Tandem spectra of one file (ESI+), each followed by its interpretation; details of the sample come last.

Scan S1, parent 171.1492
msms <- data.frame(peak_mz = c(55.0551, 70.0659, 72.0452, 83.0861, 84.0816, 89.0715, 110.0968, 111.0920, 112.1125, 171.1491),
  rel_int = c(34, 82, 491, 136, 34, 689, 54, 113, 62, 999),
  ann = c("C4H7+", "C4H8N+", "C3H6NO+ loss of C6H13N", "C6H11+ loss of C3H8N2O", "C5H10N+ loss of C4H9NO", "C3H9N2O+ loss of C6H10", "C7H12N+ loss of C2H7NO", "C6H11N2+ loss of C3H8O", "C7H14N+ loss of C2H5NO", "precursor"))
Interpretation: Likely formula C9H18N2O ([M+H]+, ion C9H19N2O+). tR 1022 s.
Candidates for C9H18N2O [M+H]+, with the chance of each: 3-Cyclohexyl-1,1-dimethylurea, CN(C)C(=O)NC1CCCCC1, p=0.28; something else, p=0.72

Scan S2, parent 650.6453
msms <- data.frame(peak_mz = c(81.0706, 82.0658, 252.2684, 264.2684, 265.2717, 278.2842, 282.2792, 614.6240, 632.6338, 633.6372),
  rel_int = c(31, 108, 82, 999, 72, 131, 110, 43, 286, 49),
  ann = c(NA, "C5H8N+", NA, NA, NA, NA, NA, "C42H80NO+ loss of 2 H2O", NA, NA))
Interpretation: Lipid: Cer 18:1;O2/24:0 (C42H83NO3, [M+H]+). tR 1023 s.

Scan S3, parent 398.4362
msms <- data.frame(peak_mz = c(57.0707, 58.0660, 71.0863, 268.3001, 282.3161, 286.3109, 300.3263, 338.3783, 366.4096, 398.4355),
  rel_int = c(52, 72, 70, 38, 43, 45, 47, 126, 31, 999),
  ann = c("C4H9+", "C3H8N+", "C5H11+", "C18H38N+", "C19H40N+", "C18H40NO+", "C19H42NO+ loss of C7H14", "C23H48N+ loss of C3H8O", "C25H52N+ loss of CH4O", "precursor"))
Interpretation: The ion is C26H56NO+. tR 1022 s.

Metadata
Organism or sample type: Homo sapiens
Acquired on: Q-Exactive MS
Study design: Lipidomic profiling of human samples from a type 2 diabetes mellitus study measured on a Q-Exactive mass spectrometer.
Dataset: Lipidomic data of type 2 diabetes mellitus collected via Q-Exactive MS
Tags: metabolomics
MassIVE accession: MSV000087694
